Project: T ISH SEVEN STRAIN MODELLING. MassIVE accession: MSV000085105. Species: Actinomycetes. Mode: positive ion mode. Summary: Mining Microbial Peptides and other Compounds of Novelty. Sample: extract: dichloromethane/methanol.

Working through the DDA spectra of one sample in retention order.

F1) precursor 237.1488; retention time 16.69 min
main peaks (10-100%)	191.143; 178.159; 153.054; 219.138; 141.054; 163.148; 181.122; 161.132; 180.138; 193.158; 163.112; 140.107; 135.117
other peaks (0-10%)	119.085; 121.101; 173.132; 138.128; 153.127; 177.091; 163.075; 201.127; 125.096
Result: Likely formula C14H20O3 ([M+H]+, ion C14H21O3+). Estimated probability 0.94.
Peaks: m/z 219.138 C14H19O2+ (loss of H2O) | m/z 201.127 C14H17O+ (loss of 2 H2O) | m/z 193.158 C13H21O+ (loss of CO2) | m/z 191.143 C13H19O+ (loss of CH2O2) | m/z 177.091 C11H13O2+ (loss of C3H8O) | m/z 173.132 C13H17+ (loss of CH2O2 + H2O) | m/z 163.148 C12H19+ (loss of C2H2O3) | m/z 163.112 C11H15O+ (loss of C3H6O2) | m/z 163.075 C10H11O2+ (loss of C4H10O) | m/z 161.132 C12H17+ (loss of C2H4O3) | m/z 153.127 C10H17O+ (loss of C4H4O2) | m/z 153.054 C8H9O3+ (loss of C6H12) | m/z 141.054 C7H9O3+ (loss of C7H12) | m/z 135.117 C10H15+ | m/z 125.096 C8H13O+ | m/z 121.101 C9H13+ | m/z 119.085 C9H11+

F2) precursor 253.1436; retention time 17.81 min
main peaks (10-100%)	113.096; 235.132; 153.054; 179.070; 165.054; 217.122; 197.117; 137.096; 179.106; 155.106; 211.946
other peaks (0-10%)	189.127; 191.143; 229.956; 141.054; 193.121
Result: Likely formula C14H20O4 ([M+H]+, ion C14H21O4+). Estimated probability 0.98.
Peaks: m/z 235.132 C14H19O3+ (loss of H2O) | m/z 217.122 C14H17O2+ (loss of 2 H2O) | m/z 197.117 C11H17O3+ (loss of C3H4O) | m/z 193.121 C12H17O2+ (loss of C2H4O2) | m/z 191.143 C13H19O+ (loss of CH2O3) | m/z 189.127 C13H17O+ (loss of CH2O2 + H2O) | m/z 179.106 C11H15O2+ (loss of C3H6O2) | m/z 179.070 C10H11O3+ (loss of C4H10O) | m/z 165.054 C9H9O3+ (loss of C5H12O) | m/z 155.106 C9H15O2+ (loss of C5H6O2) | m/z 153.054 C8H9O3+ | m/z 141.054 C7H9O3+ | m/z 137.096 C9H13O+ | m/z 113.096 C7H13O+

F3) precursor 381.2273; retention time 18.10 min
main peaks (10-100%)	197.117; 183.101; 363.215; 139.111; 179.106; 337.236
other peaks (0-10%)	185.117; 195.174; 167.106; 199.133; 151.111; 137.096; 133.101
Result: Likely formula C21H32O6 ([M+H]+, ion C21H33O6+). Estimated probability 0.96.
Peaks: m/z 363.215 C21H31O5+ (loss of H2O) | m/z 337.236 C20H33O4+ (loss of CO2) | m/z 197.117 C11H17O3+ | m/z 195.174 C13H23O+ | m/z 185.117 C10H17O3+ | m/z 183.101 C10H15O3+ | m/z 179.106 C11H15O2+ | m/z 167.106 C10H15O2+ | m/z 151.111 C10H15O+ | m/z 137.096 C9H13O+ | m/z 133.101 C10H13+

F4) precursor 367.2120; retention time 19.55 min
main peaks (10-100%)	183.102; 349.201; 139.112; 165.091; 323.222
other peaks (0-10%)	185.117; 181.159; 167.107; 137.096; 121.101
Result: The ion is C20H31O6+. Estimated probability 0.99.
Peaks: m/z 349.201 C20H29O5+ (loss of H2O) | m/z 323.222 C19H31O4+ (loss of CO2) | m/z 185.117 C10H17O3+ | m/z 183.102 C10H15O3+ | m/z 181.159 C12H21O+ | m/z 167.107 C10H15O2+ | m/z 165.091 C10H13O2+ | m/z 137.096 C9H13O+ | m/z 121.101 C9H13+

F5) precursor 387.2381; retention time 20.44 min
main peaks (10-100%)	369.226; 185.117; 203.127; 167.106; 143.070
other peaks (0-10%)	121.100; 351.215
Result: C20H34O7, [M+H]+: 2-[5-[2-[2-[5-(2-hydroxypropyl)oxolan-2-yl]propanoyloxy]propyl]oxolan-2-yl]propanoic acid or an isomer (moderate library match). CC(O)CC1CCC(C(C)C(=O)OC(C)CC2CCC(C(C)C(=O)O)O2)O1. Compound class: Organic acids and derivatives > Carboxylic acids and derivatives.
Peaks: m/z 369.226 C20H33O6+ (loss of H2O) | m/z 351.215 C20H31O5+ (loss of 2 H2O) | m/z 203.127 C10H19O4+ | m/z 185.117 C10H17O3+ | m/z 167.106 C10H15O2+ | m/z 143.070 C7H11O3+ | m/z 121.100 C9H13+

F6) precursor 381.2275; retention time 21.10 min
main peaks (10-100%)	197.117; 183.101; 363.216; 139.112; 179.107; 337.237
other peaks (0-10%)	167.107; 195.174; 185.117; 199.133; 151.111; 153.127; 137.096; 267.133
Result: Likely formula C21H32O6 ([M+H]+, ion C21H33O6+). Estimated probability 0.96.
Peaks: m/z 363.216 C21H31O5+ (loss of H2O) | m/z 337.237 C20H33O4+ (loss of CO2) | m/z 197.117 C11H17O3+ | m/z 195.174 C13H23O+ | m/z 185.117 C10H17O3+ | m/z 183.101 C10H15O3+ | m/z 179.107 C11H15O2+ | m/z 167.107 C10H15O2+ | m/z 153.127 C10H17O+ | m/z 151.111 C10H15O+ | m/z 137.096 C9H13O+

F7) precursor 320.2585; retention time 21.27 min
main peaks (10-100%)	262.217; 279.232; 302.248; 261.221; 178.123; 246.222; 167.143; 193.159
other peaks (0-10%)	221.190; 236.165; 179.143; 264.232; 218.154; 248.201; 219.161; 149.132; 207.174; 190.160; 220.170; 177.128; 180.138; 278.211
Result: The ion is C20H34NO2+. Estimated probability 0.99.
Peaks: m/z 302.248 C20H32NO+ (loss of H2O) | m/z 279.232 C18H31O2+ (loss of C2H3N) | m/z 278.211 C17H28NO2+ (loss of C3H6) | m/z 264.232 C17H30NO+ (loss of C3H4O) | m/z 262.217 C17H28NO+ (loss of C3H6O) | m/z 261.221 C18H29O+ (loss of C2H5NO) | m/z 248.201 C16H26NO+ (loss of C4H8O) | m/z 246.222 C17H28N+ (loss of C3H6O2) | m/z 236.165 C14H22NO2+ (loss of C6H12) | m/z 221.190 C15H25O+ (loss of C5H9NO) | m/z 220.170 C14H22NO+ | m/z 218.154 C14H20NO+ | m/z 207.174 C14H23O+ | m/z 193.159 C13H21O+ | m/z 190.160 C13H20N+ | m/z 180.138 C11H18NO+ | m/z 179.143 C12H19O+ | m/z 178.123 C11H16NO+ | m/z 177.128 C12H17O+ | m/z 167.143 C11H19O+ | m/z 149.132 C11H17+

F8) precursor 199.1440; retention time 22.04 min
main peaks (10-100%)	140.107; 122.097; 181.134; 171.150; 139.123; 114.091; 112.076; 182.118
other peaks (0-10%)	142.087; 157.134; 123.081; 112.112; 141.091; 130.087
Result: The ion is C10H19N2O2+. Estimated probability 0.97.
Peaks: m/z 171.150 C9H19N2O+ (loss of CO) | m/z 157.134 C8H17N2O+ (loss of C2H2O) | m/z 141.091 C8H13O2+ (loss of C2H6N2) | m/z 114.091 C6H12NO+ (loss of C4H7NO) | m/z 112.112 C7H14N+ (loss of C3H5NO2) | m/z 112.076 C6H10NO+ (loss of C4H9NO)

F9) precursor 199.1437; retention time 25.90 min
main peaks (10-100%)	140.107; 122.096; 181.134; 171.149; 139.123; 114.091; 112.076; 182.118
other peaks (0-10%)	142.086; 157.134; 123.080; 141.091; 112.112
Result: The ion is C10H19N2O2+. Estimated probability 0.97.
Peaks: m/z 171.149 C9H19N2O+ (loss of CO) | m/z 157.134 C8H17N2O+ (loss of C2H2O) | m/z 141.091 C8H13O2+ (loss of C2H6N2) | m/z 114.091 C6H12NO+ (loss of C4H7NO) | m/z 112.112 C7H14N+ (loss of C3H5NO2) | m/z 112.076 C6H10NO+ (loss of C4H9NO)

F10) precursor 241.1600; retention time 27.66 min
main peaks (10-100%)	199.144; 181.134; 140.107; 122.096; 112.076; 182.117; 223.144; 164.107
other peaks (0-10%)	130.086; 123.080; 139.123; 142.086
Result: No annotation.

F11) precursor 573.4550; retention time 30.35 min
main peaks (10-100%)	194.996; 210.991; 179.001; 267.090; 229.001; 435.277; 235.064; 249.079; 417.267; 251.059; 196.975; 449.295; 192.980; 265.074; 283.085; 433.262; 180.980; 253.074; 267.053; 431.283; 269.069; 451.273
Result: No confident match or formula.

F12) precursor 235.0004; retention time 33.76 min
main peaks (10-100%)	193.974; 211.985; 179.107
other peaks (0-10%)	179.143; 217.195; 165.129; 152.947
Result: Unassigned.

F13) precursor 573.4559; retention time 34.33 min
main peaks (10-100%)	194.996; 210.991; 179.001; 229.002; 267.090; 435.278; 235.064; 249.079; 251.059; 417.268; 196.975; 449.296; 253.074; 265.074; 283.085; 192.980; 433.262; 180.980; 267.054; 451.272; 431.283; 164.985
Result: Not annotated.

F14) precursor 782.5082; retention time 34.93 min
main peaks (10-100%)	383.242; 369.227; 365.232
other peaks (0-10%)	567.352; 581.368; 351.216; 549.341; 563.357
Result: The ion is C42H72NO12+. Likely class: Macrolides and analogues. Estimated probability 0.99.
Peaks: m/z 581.368 C32H53O9+ | m/z 567.352 C31H51O9+ | m/z 563.357 C32H51O8+ | m/z 549.341 C31H49O8+ | m/z 383.242 C21H35O6+ | m/z 369.227 C20H33O6+ | m/z 365.232 C21H33O5+ | m/z 351.216 C20H31O5+
